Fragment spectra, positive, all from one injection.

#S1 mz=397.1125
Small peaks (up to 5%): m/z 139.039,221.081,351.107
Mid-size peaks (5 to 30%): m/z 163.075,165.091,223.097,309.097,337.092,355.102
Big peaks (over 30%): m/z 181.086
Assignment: Best ion formula, uncertain: C18H21O10+. (p = 0.76). Retention time: 225 s.
Annotated peaks: 163.075 = C10H11O2+; 165.091 = C10H13O2+; 181.086 = C10H13O3+; 221.081 = C12H13O4+; 223.097 = C12H15O4+; 309.097 = C15H17O7+ (C3H4O3 lost); 337.092 = C16H17O8+ (C2H4O2 lost); 351.107 = C17H19O8+ (CH2O2 lost); 355.102 = C16H19O9+ (C2H2O lost)

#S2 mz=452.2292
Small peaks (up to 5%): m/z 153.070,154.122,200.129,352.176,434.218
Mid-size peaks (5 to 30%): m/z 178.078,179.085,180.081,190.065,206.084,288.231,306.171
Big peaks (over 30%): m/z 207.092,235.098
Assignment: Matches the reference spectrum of Valeryl-4-hydroxyvalsartan. Formula C24H29N5O4, ion [M+H]+, structure CC(O)CCC(=O)N(Cc1ccc(-c2ccccc2-c2nn[nH]n2)cc1)C(C(=O)O)C(C)C. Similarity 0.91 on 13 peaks. Retention time: 251 s.
Annotated peaks: 154.122 = C9H16NO+; 179.085 = C14H11+; 180.081 = C13H10N+; 190.065 = C14H8N+; 200.129 = C10H18NO3+; 207.092 = C14H11N2+; 434.218 = C24H28N5O3+ (H2O lost)

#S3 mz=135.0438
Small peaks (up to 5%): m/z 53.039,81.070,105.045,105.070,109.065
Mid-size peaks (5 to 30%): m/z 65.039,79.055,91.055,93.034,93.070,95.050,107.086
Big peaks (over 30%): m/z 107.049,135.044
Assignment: The ion is C8H7O2+. (p = 1.00). Retention time: 266 s.
Annotated peaks: 65.039 = C5H5+ (C3H2O2 lost); 79.055 = C6H7+ (C2O2 lost); 91.055 = C7H7+ (CO2 lost); 93.034 = C6H5O+ (C2H2O lost); 107.049 = C7H7O+ (CO lost); 135.044 = C8H7O2+ (precursor)

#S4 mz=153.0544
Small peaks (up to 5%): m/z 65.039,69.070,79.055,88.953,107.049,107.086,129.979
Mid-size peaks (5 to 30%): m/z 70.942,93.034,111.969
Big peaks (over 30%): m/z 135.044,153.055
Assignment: The ion is C8H9O3+. (p = 1.00). Retention time: 265 s.
Annotated peaks: 93.034 = C6H5O+ (C2H4O2 lost); 135.044 = C8H7O2+ (H2O lost); 153.055 = C8H9O3+ (precursor)

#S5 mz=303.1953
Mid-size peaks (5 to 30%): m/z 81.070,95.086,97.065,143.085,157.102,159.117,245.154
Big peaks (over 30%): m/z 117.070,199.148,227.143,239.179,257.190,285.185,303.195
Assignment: The ion is C19H27O3+. (p = 1.00). Retention time: 216 s.
Annotated peaks: 81.070 = C6H9+; 95.086 = C7H11+; 97.065 = C6H9O+; 117.070 = C9H9+; 143.085 = C11H11+; 157.102 = C12H13+; 159.117 = C12H15+; 199.148 = C15H19+; 227.143 = C16H19O+ (C3H8O2 lost); 239.179 = C18H23+ (CH2O2 + H2O lost); 245.154 = C16H21O2+ (C3H6O lost); 257.190 = C18H25O+ (CH2O2 lost); 285.185 = C19H25O2+ (H2O lost); 303.195 = C19H27O3+ (precursor)

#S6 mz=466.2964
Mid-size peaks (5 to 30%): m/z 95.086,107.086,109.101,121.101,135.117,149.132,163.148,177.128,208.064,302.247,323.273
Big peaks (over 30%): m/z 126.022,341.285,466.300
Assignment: [M+H-H2O]+, C26H45NO5S, CC(CCC(O)=NCCS(=O)(=O)O)C1CCC2C3CCC4CC(O)CCC4(C)C3CCC12C, Taurolithocholic acid [level 2]. Retention time: 262 s.
Annotated peaks: 95.086 = C7H11+; 107.086 = C8H11+; 109.101 = C8H13+; 121.101 = C9H13+; 126.022 = C2H8NO3S+; 135.117 = C10H15+; 149.132 = C11H17+; 163.148 = C12H19+; 177.128 = C12H17O+; 208.064 = C7H14NO4S+ (piece *C(C)CCC(O)=NCCS(=O)(=O)O); 323.273 = C24H35+; 341.285 = C24H37O+; 466.300 = C26H44NO4S+ (precursor)

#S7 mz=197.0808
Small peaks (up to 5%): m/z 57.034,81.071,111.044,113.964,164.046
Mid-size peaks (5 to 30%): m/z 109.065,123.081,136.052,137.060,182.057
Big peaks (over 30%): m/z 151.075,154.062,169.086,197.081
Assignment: Likely formula C10H12O4 ([M+H]+, ion C10H13O4+). (p = 0.98). Retention time: 242 s.
Annotated peaks: 57.034 = C3H5O+; 81.071 = C6H9+; 109.065 = C7H9O+ (C3H4O3 lost); 111.044 = C6H7O2+ (C4H6O2 lost); 123.081 = C8H11O+ (C2H2O3 lost); 136.052 = C8H8O2+•; 137.060 = C8H9O2+ (C2H4O2 lost); 151.075 = C9H11O2+ (CH2O2 lost); 154.062 = C8H10O3+•; 164.046 = C9H8O3+•; 169.086 = C9H13O3+ (CO lost); 182.057 = C9H10O4+•; 197.081 = C10H13O4+ (precursor)
Possible structures for C10H12O4 [M+H]+ (probability): 2,6-dimethoxy-3,5-dimethylcyclohexa-2,5-diene-1,4-dione, COC1=C(C)C(=O)C(C)=C(OC)C1=O 7%; Aurantiogliocladin, COC1=C(OC)C(=O)C(C)=C(C)C1=O 5%; 4,5-dimethoxy-3,6-dimethylcyclohexa-3,5-diene-1,2-dione, COC1=C(C)C(=O)C(=O)C(C)=C1OC 4%; not listed 84%

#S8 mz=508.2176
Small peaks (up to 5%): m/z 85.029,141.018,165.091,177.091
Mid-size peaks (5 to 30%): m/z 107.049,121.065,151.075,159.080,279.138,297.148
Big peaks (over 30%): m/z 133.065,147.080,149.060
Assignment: Likely formula C25H30O10 ([M+NH4]+, ion C25H34NO10+). Likely class: Diarylheptanoids. (p = 0.99). Retention time: 189 s.
Annotated peaks: 107.049 = C7H7O+; 121.065 = C8H9O+; 133.065 = C9H9O+; 147.080 = C10H11O+; 149.060 = C9H9O2+; 151.075 = C9H11O2+; 159.080 = C11H11O+; 177.091 = C11H13O2+; 279.138 = C19H19O2+
Possible structures for C25H30O10 [M+NH4]+ (probability): O=C(CCc1cccc(O)c1)CC(CCc1cccc(O)c1)OC1OC(C(=O)O)C(O)C(O)C1O (in silico) 15%; not listed 85%

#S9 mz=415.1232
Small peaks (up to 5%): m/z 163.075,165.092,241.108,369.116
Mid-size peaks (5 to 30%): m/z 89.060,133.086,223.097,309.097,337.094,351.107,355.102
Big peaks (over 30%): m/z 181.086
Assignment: Best ion formula, uncertain: C18H23O11+. (p = 0.86). Retention time: 220 s.
Annotated peaks: 89.060 = C4H9O2+; 133.086 = C6H13O3+; 181.086 = C10H13O3+; 223.097 = C12H15O4+; 309.097 = C15H17O7+; 337.094 = C16H17O8+ (C2H6O3 lost); 351.107 = C17H19O8+ (CH2O2 + H2O lost); 355.102 = C16H19O9+ (C2H4O2 lost)

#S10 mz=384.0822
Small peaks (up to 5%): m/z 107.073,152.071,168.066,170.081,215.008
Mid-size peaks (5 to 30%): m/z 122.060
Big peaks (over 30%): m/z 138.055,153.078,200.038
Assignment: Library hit: Pantoprazole; C16H15F2N3O4S; [M+H]+; COc1ccnc(CS(=O)c2nc3ccc(OC(F)F)cc3[nH]2)c1OC. (Benzimidazoles). Retention time: 212 s.
Annotated peaks: 122.060 = C7H8NO+; 138.055 = C7H8NO2+ (piece *c1nccc(OC)c1OC); 152.071 = C8H10NO2+ (piece *Cc1nccc(OC)c1OC); 153.078 = C8H11NO2+•; 200.038 = C8H10NO3S+ (piece *S(=O)Cc1nccc(OC)c1OC)

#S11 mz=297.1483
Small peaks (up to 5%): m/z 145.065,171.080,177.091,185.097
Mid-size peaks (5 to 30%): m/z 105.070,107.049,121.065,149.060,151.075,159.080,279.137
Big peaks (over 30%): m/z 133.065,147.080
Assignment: Level 3: related to the [M+H-H2O]+ ion of Knemolic acid C, O=C(O)c1c(O)cccc1CCCCCCc1ccccc1, with +O (+15.9949 Da). That gives C19H21O3+. The scaffold is a hypothesis. Possibly an in-source product of S8. Retention time: 189 s.
Annotated peaks: 105.070 = C8H9+; 107.049 = C7H7O+; 121.065 = C8H9O+; 133.065 = C9H9O+; 145.065 = C10H9O+; 147.080 = C10H11O+; 149.060 = C9H9O2+; 151.075 = C9H11O2+; 159.080 = C11H11O+; 171.080 = C12H11O+; 177.091 = C11H13O2+; 185.097 = C13H13O+

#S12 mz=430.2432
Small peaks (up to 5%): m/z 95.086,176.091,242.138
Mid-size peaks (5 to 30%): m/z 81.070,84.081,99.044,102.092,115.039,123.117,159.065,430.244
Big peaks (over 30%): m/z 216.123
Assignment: The ion is C21H36NO8+. Likely class: Carboxylic acids and derivatives. (p = 0.99). Retention time: 188 s.
Annotated peaks: 81.070 = C6H9+; 84.081 = C5H10N+; 99.044 = C5H7O2+; 102.092 = C5H12NO+; 115.039 = C5H7O3+; 123.117 = C9H15+; 159.065 = C7H11O4+; 176.091 = C7H14NO4+; 216.123 = C10H18NO4+; 242.138 = C12H20NO4+; 430.244 = C21H36NO8+ (precursor)

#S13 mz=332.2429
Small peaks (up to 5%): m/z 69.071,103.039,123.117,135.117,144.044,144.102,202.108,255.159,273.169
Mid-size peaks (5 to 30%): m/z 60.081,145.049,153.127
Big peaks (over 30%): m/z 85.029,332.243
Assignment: Level 3: CAR 10:0;O | C17H33NO5 | [M+H]+. Retention time: 235 s.
Annotated peaks: 60.081 = C3H10N+; 85.029 = C4H5O2+; 145.049 = C6H9O4+; 153.127 = C10H17O+; 332.243 = C17H34NO5+ (precursor)

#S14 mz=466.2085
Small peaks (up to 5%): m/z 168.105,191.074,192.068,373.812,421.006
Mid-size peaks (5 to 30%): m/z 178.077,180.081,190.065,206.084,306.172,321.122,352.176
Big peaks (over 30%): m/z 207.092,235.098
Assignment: Likely formula C24H27N5O5 ([M+H]+, ion C24H28N5O5+). Likely class: Carboxylic acids and derivatives. (p = 0.97). Retention time: 252 s.
Annotated peaks: 180.081 = C13H10N+; 190.065 = C14H8N+; 206.084 = C14H10N2+•; 207.092 = C14H11N2+
Possible structures for C24H27N5O5 [M+H]+ (probability): CC(C)C(C(=O)O)N(Cc1ccc(-c2ccccc2-c2nn[nH]n2)cc1)C(=O)CCCC(=O)O (in silico) 22%; not listed 78%

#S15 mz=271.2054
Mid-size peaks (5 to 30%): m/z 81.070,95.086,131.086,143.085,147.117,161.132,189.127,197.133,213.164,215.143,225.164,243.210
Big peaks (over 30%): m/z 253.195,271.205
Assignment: The ion is C19H27O+. (p = 1.00). Retention time: 251 s.
Annotated peaks: 81.070 = C6H9+; 95.086 = C7H11+; 131.086 = C10H11+; 143.085 = C11H11+; 147.117 = C11H15+; 189.127 = C13H17O+ (C6H10 lost); 197.133 = C15H17+ (C4H10O lost); 213.164 = C16H21+ (C3H6O lost); 215.143 = C15H19O+ (C4H8 lost); 225.164 = C17H21+ (C2H6O lost); 243.210 = C18H27+ (CO lost); 253.195 = C19H25+ (H2O lost); 271.205 = C19H27O+ (precursor)

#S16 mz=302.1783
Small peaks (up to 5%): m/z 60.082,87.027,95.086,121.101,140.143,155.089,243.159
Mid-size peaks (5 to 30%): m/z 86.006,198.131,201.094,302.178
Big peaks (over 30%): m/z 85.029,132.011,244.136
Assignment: Likely formula C15H27NO3S ([M+H]+, ion C15H28NO3S+). Likely class: Carboxylic acids and derivatives. (p = 0.82). Retention time: 245 s.
Annotated peaks: 85.029 = C4H5O2+; 86.006 = C3H4NS+; 95.086 = C7H11+; 132.011 = C4H6NO2S+; 198.131 = C11H20NS+; 201.094 = C10H17O2S+; 244.136 = C12H22NO2S+ (C3H6O lost); 302.178 = C15H28NO3S+ (precursor)

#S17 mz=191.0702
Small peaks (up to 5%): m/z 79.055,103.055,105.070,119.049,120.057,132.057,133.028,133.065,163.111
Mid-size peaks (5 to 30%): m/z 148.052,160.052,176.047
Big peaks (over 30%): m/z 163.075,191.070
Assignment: Level 2: 3,4-Dimethoxycinnamic acid | C11H12O4 | [M+H-H2O]+ | COc1ccc(C=CC(=O)O)cc1OC. Compound class: Cinnamic acids and derivatives. Retention time: 213 s.
Annotated peaks: 79.055 = C6H7+; 103.055 = C8H7+ (C3H4O3 lost); 105.070 = C8H9+ (C3H2O3 lost); 119.049 = C8H7O+ (C3H4O2 lost); 133.028 = C8H5O2+ (C3H6O lost); 133.065 = C9H9O+ (C2H2O2 lost); 148.052 = C9H8O2+•; 160.052 = C10H8O2+•; 163.075 = C10H11O2+ (CO lost); 176.047 = C10H8O3+•; 191.070 = C11H11O3+ (precursor)

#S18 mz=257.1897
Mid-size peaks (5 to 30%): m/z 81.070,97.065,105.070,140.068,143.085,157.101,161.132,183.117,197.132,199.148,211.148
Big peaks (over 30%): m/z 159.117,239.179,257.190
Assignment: The ion is C18H25O+. (p = 1.00). Retention time: 215 s.
Annotated peaks: 81.070 = C6H9+; 97.065 = C6H9O+; 105.070 = C8H9+; 143.085 = C11H11+; 157.101 = C12H13+; 159.117 = C12H15+ (C6H10O lost); 161.132 = C12H17+ (C6H8O lost); 183.117 = C14H15+ (C4H10O lost); 197.132 = C15H17+ (C3H8O lost); 199.148 = C15H19+ (C3H6O lost); 211.148 = C16H19+ (C2H6O lost); 239.179 = C18H23+ (H2O lost); 257.190 = C18H25O+ (precursor)

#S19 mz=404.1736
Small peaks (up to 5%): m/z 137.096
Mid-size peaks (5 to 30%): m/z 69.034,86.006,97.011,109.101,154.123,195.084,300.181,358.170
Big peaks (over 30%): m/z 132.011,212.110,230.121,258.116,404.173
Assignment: The ion is best explained as C18H30NO7S+. Retention time: 189 s.
Annotated peaks: 69.034 = C4H5O+; 86.006 = C3H4NS+; 97.011 = C5H5S+; 109.101 = C8H13+; 132.011 = C4H6NO2S+; 137.096 = C9H13O+; 154.123 = C9H16NO+; 195.084 = C11H15OS+; 212.110 = C11H18NOS+; 230.121 = C11H20NO2S+; 258.116 = C12H20NO3S+; 300.181 = C15H26NO5+; 358.170 = C17H28NO5S+ (CH2O2 lost); 404.173 = C18H30NO7S+ (precursor)

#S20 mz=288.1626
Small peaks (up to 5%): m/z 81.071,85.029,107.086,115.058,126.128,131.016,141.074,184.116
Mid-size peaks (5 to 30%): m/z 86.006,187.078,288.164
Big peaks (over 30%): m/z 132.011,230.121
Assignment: Likely formula C14H25NO3S ([M+H]+, ion C14H26NO3S+). Likely class: Carboxylic acids and derivatives. (p = 0.97). Retention time: 221 s.
Annotated peaks: 86.006 = C3H4NS+; 132.011 = C4H6NO2S+; 187.078 = C9H15O2S+; 230.121 = C11H20NO2S+ (C3H6O lost); 288.164 = C14H26NO3S+ (precursor)

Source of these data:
Species: Homo sapiens
Instrument: Q Exactive
Study design: Human plasma and cerebrospinal fluid were profiled by untargeted LC-MS/MS to study metabolic differences linked to Alzheimer's disease. Samples come from subjects classed as healthy or chronic illness, with CSF and plasma from many of the same people.
Method: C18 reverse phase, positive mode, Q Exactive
Extract: methanol-water (4:1)
Material: blood plasma
Clinical group: healthy
Project: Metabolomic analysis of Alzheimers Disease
